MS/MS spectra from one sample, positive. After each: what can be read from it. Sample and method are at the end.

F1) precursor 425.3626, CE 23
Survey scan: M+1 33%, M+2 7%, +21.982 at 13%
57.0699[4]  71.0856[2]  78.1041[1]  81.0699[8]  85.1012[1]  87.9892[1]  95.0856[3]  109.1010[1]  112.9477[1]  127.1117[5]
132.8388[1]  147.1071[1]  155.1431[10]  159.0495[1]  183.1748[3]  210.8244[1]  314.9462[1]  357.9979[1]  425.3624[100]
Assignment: Ion formula C26H49O4+; adduct and structure open. May be an in-source fragment. Retention 697 s.
Peaks:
57.0699 = C4H9+
71.0856 = C5H11+
81.0699 = C6H9+
85.1012 = C6H13+
95.0856 = C7H11+
109.1010 = C8H13+
127.1117 = C8H15O+
155.1431 = C10H19O+
183.1748 = C12H23O+
425.3624 = C26H49O4+ precursor

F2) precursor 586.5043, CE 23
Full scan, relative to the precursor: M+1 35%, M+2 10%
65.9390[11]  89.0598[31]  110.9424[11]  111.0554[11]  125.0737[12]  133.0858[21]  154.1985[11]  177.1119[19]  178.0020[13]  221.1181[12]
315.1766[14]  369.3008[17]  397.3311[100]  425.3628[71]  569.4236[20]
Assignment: Best ion formula, uncertain: C34H68NO6+. Retention 698 s.
Peaks:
221.1181 = C13H17O3+
369.3008 = C22H41O4+
397.3311 = C24H45O4+
425.3628 = C26H49O4+

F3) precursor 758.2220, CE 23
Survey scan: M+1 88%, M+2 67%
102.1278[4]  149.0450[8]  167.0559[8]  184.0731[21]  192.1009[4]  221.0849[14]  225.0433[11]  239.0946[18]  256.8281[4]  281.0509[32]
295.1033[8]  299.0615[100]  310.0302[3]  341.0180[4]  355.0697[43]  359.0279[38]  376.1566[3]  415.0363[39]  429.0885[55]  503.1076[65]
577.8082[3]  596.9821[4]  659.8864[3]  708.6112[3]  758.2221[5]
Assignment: No annotation. Retention 699 s.

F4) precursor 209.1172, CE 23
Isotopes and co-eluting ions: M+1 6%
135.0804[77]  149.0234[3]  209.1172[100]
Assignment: Ion formula C12H17O3+; adduct and structure open. Retention 699 s.
Peaks:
135.0804 = C9H11O+ loss of C3H6O2
209.1172 = C12H17O3+ precursor

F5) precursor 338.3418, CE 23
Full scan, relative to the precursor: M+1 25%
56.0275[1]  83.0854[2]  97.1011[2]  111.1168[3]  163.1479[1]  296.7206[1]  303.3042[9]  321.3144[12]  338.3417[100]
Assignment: Ion formula C22H44NO+; adduct and structure open. Retention 701 s.
Peaks:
83.0854 = C6H11+
97.1011 = C7H13+
111.1168 = C8H15+
163.1479 = C12H19+
303.3042 = C22H39+ loss of H2O + NH3
321.3144 = C22H41O+ loss of NH3
338.3417 = C22H44NO+ precursor

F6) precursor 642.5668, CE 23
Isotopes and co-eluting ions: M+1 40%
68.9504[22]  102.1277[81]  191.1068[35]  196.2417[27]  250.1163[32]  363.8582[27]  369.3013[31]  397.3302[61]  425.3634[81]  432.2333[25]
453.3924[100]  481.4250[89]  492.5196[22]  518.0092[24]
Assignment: Ion formula C38H76NO6+; adduct and structure open. Class: Glycerolipids. Retention 702 s.
Peaks:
191.1068 = C12H15O2+
397.3302 = C24H45O4+
425.3634 = C26H49O4+
453.3924 = C28H53O4+
481.4250 = C30H57O4+

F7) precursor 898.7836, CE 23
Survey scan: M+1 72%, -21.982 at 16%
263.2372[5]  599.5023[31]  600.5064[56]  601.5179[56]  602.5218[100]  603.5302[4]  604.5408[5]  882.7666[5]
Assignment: triacylglycerol; TG 54:5; C57H100O6; [M+NH4]+. Sum composition; the individual chains are not resolved. Retention 704 s.
Peaks:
263.2372 = C18H31O+
599.5023 = C39H67O4+
601.5179 = C39H69O4+

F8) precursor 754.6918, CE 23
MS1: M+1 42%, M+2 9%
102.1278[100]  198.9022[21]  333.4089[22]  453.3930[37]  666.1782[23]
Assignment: Ion formula C46H92NO6+; adduct and structure open. Retention 704 s.
Peaks:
453.3930 = C28H53O4+

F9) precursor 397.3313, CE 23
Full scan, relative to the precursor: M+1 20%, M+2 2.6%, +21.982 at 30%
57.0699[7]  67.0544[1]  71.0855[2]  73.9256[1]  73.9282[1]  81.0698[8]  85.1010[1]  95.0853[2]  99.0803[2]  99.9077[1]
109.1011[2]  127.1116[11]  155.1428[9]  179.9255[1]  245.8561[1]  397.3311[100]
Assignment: Ion formula C24H45O4+; adduct and structure open. Class: Fatty Acyls. May be an in-source fragment. Retention 706 s.
Peaks:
57.0699 = C4H9+
67.0544 = C5H7+
71.0855 = C5H11+
81.0698 = C6H9+
85.1010 = C6H13+
95.0853 = C7H11+
99.0803 = C6H11O+
109.1011 = C8H13+
127.1116 = C8H15O+
155.1428 = C10H19O+
397.3311 = C24H45O4+ precursor

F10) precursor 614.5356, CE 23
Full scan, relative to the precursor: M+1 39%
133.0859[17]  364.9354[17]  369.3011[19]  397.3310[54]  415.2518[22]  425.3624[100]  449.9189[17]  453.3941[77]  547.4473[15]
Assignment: Likely formula C36H68O6 ([M+NH4]+, ion C36H72NO6+). Class: Glycerolipids. Retention 707 s.
Peaks:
397.3310 = C24H45O4+
425.3624 = C26H49O4+
453.3941 = C28H53O4+

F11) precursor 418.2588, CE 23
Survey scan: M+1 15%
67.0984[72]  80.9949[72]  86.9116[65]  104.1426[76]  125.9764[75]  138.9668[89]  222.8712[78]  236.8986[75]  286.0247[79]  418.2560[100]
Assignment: Not annotated. Retention 708 s.

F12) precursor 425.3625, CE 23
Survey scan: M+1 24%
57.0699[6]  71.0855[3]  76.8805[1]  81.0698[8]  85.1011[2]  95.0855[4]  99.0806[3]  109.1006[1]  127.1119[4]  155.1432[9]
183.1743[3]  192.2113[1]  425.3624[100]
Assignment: Ion formula C26H49O4+; adduct and structure open. May be an in-source fragment. Retention 708 s.
Peaks:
57.0699 = C4H9+
71.0855 = C5H11+
81.0698 = C6H9+
85.1011 = C6H13+
95.0855 = C7H11+
99.0806 = C6H11O+
109.1006 = C8H13+
127.1119 = C8H15O+
155.1432 = C10H19O+
183.1743 = C12H23O+
425.3624 = C26H49O4+ precursor

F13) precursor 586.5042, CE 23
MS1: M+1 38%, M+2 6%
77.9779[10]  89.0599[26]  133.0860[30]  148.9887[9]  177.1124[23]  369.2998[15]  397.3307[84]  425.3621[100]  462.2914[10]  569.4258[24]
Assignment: Best ion formula, uncertain: C34H68NO6+. Retention 709 s.
Peaks:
369.2998 = C22H41O4+
397.3307 = C24H45O4+
425.3621 = C26H49O4+

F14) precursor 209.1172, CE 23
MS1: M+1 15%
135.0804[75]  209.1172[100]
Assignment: Ion formula C12H17O3+; adduct and structure open. Retention 713 s.
Peaks:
135.0804 = C9H11O+ loss of C3H6O2
209.1172 = C12H17O3+ precursor

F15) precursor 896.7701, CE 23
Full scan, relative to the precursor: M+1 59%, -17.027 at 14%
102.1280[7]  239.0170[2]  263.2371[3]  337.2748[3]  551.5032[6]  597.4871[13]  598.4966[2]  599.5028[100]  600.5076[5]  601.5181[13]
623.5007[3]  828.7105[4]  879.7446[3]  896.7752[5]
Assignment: Level 3: TG 54:6 | C57H98O6 | [M+NH4]+. Retention 715 s.
Peaks:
102.1280 = C6H16N+
551.5032 = C35H67O4+
597.4871 = C39H65O4+
599.5028 = C39H67O4+
601.5181 = C39H69O4+
896.7752 = C57H102NO6+ precursor

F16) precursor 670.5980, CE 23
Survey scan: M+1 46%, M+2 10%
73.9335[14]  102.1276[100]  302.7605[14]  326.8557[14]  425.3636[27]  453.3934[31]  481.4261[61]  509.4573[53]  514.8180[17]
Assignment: Ion formula C40H80NO6+; adduct and structure open. Class: Glycerolipids. Retention 716 s.
Peaks:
425.3636 = C26H49O4+
453.3934 = C28H53O4+
481.4261 = C30H57O4+
509.4573 = C32H61O4+

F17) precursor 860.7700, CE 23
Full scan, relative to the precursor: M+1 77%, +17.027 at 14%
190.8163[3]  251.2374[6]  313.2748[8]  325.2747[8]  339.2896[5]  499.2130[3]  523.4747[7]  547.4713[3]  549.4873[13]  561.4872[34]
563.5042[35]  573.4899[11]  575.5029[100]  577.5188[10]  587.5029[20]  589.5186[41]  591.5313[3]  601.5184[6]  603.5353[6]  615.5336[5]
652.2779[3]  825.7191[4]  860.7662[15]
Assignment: [M+NH4]+ of TG 51:3, C54H98O6 (rule-based lipid annotation). Only the total of carbons and double bonds is known. Retention 716 s.
Peaks:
251.2374 = C17H31O+
339.2896 = C21H39O3+
549.4873 = C35H65O4+
561.4872 = C36H65O4+
563.5042 = C36H67O4+
575.5029 = C37H67O4+
577.5188 = C37H69O4+
587.5029 = C38H67O4+
589.5186 = C38H69O4+
601.5184 = C39H69O4+
603.5353 = C39H71O4+
615.5336 = C40H71O4+
860.7662 = C54H102NO6+ precursor

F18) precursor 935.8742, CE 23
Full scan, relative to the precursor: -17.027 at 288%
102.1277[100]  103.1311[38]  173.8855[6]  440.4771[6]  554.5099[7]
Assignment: Ion formula C58H115N2O6+; adduct and structure open. This ion alone may not settle the call. Retention 717 s.
Peaks:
102.1277 = C6H16N+

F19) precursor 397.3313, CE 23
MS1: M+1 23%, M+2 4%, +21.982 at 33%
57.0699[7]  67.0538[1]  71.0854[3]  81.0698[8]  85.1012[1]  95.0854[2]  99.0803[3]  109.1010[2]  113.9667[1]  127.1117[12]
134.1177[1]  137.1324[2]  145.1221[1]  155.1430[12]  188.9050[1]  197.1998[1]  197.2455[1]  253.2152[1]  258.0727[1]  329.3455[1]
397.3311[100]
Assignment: Ion formula C24H45O4+; adduct and structure open. Class: Fatty Acyls. May be an in-source fragment. Retention 717 s.
Peaks:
57.0699 = C4H9+
67.0538 = C5H7+
71.0854 = C5H11+
81.0698 = C6H9+
85.1012 = C6H13+
95.0854 = C7H11+
99.0803 = C6H11O+
109.1010 = C8H13+
127.1117 = C8H15O+
137.1324 = C10H17+
145.1221 = C8H17O2+
155.1430 = C10H19O+
253.2152 = C16H29O2+
397.3311 = C24H45O4+ precursor

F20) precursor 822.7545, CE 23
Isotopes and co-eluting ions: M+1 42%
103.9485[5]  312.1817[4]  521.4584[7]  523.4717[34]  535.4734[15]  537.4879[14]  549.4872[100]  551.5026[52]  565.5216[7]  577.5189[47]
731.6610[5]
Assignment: Level 3: TG 48:1 | C51H96O6 | [M+NH4]+. Retention 717 s.
Peaks:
523.4717 = C33H63O4+
535.4734 = C34H63O4+
537.4879 = C34H65O4+
549.4872 = C35H65O4+
551.5026 = C35H67O4+
577.5189 = C37H69O4+

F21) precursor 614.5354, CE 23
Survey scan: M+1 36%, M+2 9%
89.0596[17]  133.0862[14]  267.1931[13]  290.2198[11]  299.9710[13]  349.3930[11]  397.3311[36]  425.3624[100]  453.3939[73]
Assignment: Likely formula C36H68O6 ([M+NH4]+, ion C36H72NO6+). Class: Glycerolipids. Retention 718 s.
Peaks:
397.3311 = C24H45O4+
425.3624 = C26H49O4+
453.3939 = C28H53O4+

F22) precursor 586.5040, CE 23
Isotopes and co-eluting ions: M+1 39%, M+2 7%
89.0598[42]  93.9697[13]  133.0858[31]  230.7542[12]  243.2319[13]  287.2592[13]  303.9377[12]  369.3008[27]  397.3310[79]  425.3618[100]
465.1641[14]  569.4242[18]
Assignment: Best ion formula, uncertain: C34H68NO6+. Retention 720 s.
Peaks:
243.2319 = C15H31O2+
369.3008 = C22H41O4+
397.3310 = C24H45O4+
425.3618 = C26H49O4+

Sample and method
Sample origin: Homo sapiens
Instrument: Thermo Orbitrap Exploris 240
Treatment: mock infection
Time: 48 hours post infection
Strain: HFF-hTERT fibroblasts
Material: cultured fibroblast cells
Run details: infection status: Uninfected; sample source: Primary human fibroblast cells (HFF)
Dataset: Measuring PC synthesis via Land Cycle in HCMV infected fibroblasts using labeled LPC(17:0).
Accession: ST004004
